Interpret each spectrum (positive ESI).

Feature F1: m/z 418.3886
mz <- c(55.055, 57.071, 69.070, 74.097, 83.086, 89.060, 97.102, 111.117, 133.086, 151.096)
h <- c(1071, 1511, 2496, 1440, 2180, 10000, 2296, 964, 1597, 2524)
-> Likely formula C24H48O4 ([M+NH4]+, ion C24H52NO4+). Likely class: Organooxygen compounds. It comes off at 10.7 min.
Peak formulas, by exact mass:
  151.096 C6H15O4+
  111.117 C8H15+
  97.102 C7H13+
  83.086 C6H11+
  69.070 C5H9+
  57.071 C4H9+
  55.055 C4H7+
Structure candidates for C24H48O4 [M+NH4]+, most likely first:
  2-[2-[2-[(Z)-octadec-9-enoxy]ethoxy]ethoxy]ethanol, CCCCCCCCC=CCCCCCCCCOCCOCCOCCO: 0.44
  something else: 0.56

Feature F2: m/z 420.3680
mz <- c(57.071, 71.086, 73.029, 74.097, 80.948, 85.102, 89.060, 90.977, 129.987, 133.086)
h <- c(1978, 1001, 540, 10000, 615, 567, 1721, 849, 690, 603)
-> The ion is C23H50NO5+. It comes off at 10.8 min.
Peak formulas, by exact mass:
  85.102 C6H13+
  73.029 C3H5O2+
  71.086 C5H11+
  57.071 C4H9+

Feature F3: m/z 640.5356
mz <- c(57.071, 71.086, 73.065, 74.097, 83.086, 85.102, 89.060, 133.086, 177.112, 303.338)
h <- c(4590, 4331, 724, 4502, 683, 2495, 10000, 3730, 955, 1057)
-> The ion is C34H74NO9+. It comes off at 11.0 min.
Peak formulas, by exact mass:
  85.102 C6H13+
  83.086 C6H11+
  73.065 C4H9O+
  71.086 C5H11+
  57.071 C4H9+

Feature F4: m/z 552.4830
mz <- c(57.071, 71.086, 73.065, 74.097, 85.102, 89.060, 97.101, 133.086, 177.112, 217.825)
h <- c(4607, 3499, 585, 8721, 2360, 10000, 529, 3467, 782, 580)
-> The ion is C30H66NO7+. It comes off at 11.0 min.
Peak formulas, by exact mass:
  97.101 C7H13+
  85.102 C6H13+
  73.065 C4H9O+
  71.086 C5H11+
  57.071 C4H9+

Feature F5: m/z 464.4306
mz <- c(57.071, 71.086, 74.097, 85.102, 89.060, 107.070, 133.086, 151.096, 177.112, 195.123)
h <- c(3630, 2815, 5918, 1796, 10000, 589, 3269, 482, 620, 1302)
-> The ion is C26H58NO5+. It comes off at 11.0 min.
Peak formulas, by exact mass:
  195.123 C8H19O5+
  151.096 C6H15O4+
  107.070 C4H11O3+
  85.102 C6H13+
  71.086 C5H11+
  57.071 C4H9+

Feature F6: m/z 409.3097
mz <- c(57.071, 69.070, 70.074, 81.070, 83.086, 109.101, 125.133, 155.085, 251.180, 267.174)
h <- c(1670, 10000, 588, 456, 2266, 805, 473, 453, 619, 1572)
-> The ion is C28H41O2+. It comes off at 11.1 min.
Peak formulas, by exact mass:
  251.180 C19H23+
  155.085 C12H11+
  125.133 C9H17+
  109.101 C8H13+
  83.086 C6H11+
  81.070 C6H9+
  69.070 C5H9+
  57.071 C4H9+
Structure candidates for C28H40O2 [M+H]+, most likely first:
  Tricholimbrin C, Cc1c2c(cc3c1CCC1(C)C3C(=O)CC1C(C)C=CC(C)C(C)C)CCC(O)C2: 0.07
  Citreoanthrasteroide A, Cc1c2c(cc3c1C(=O)CC1(C)C3CCC1C(C)C=CC(C)C(C)C)CCC(O)C2: 0.03
  something else: 0.90

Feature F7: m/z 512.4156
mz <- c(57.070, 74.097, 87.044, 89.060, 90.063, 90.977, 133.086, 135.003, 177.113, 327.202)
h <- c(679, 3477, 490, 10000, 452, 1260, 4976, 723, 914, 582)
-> The ion is C26H58NO8+. It comes off at 11.2 min.
Peak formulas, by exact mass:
  327.202 C14H31O8+
  177.113 C8H17O4+
  133.086 C6H13O3+
  89.060 C4H9O2+
  87.044 C4H7O2+
  57.070 C4H9+

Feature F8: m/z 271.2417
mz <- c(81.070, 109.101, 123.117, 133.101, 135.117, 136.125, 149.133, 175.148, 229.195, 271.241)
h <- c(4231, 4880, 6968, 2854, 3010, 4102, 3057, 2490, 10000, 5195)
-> The ion is C20H31+. It comes off at 11.3 min.
Peak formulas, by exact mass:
  271.241 C20H31+ precursor
  229.195 C17H25+
  175.148 C13H19+
  149.133 C11H17+
  135.117 C10H15+
  133.101 C10H13+
  123.117 C9H15+
  109.101 C8H13+
  81.070 C6H9+

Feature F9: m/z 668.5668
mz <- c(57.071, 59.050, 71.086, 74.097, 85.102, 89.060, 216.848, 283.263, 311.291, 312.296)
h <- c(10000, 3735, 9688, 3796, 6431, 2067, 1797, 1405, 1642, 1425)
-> The ion is C36H78NO9+. It comes off at 11.5 min.
Peak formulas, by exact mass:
  283.263 C18H35O2+
  85.102 C6H13+
  71.086 C5H11+
  59.050 C3H7O+
  57.071 C4H9+

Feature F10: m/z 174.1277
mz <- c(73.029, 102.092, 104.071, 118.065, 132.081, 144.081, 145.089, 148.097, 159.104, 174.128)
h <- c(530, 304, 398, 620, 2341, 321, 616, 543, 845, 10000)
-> Likely formula C12H15N ([M+H]+, ion C12H16N+). It comes off at 12.9 min.
Peak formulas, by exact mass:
  174.128 C12H16N+ precursor
  159.104 C11H13N+•
  145.089 C10H11N+•
  144.081 C10H10N+
  132.081 C9H10N+
  118.065 C8H8N+
Structure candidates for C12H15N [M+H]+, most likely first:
  2,2,4-Trimethyl-1,2-dihydroquinoline, CC1=CC(C)(C)Nc2ccccc21: 0.34
  2,3,3a,4,5,6-hexahydro-1H-benzo[de]quinoline, c1cc2c3c(c1)NCCC3CCC2: 0.04
  something else: 0.62

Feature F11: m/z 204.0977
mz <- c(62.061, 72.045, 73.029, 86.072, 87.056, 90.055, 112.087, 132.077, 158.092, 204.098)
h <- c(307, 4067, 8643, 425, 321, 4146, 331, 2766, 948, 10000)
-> Ion formula probably C7H14N3O4+. It comes off at 13.6 min.
Peak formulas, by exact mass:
  204.098 C7H14N3O4+ precursor
  158.092 C6H12N3O2+
  132.077 C4H10N3O2+
  90.055 C3H8NO2+
  86.072 C3H8N3+
  73.029 C3H5O2+
  72.045 C3H6NO+

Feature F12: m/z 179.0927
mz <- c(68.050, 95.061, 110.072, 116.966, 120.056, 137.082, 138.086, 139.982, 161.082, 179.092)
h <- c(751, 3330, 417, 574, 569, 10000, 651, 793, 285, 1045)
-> The ion is C8H11N4O+. It comes off at 15.2 min.
Peak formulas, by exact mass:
  179.092 C8H11N4O+ precursor
  137.082 C6H9N4+
  120.056 C6H6N3+
  110.072 C5H8N3+
  95.061 C5H7N2+
  68.050 C4H6N+

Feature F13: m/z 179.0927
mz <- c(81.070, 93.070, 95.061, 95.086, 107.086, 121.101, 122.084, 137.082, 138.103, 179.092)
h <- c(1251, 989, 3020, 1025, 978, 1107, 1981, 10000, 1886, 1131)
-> Ion formula probably C8H11N4O+. It comes off at 15.9 min.
Peak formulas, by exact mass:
  179.092 C8H11N4O+ precursor
  137.082 C6H9N4+
  122.084 C7H10N2+•
  95.061 C5H7N2+
  81.070 C6H9+

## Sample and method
Source given for the study: environmental samples
Instrument: Q Exactive HF
Preparation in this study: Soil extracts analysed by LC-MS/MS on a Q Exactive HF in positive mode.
Setting: forest
Method: positive mode LC-MS/MS, Q Exactive HF
Material: forest soil
Data set: Tuebingen Forest Soil Meta-Metabolome
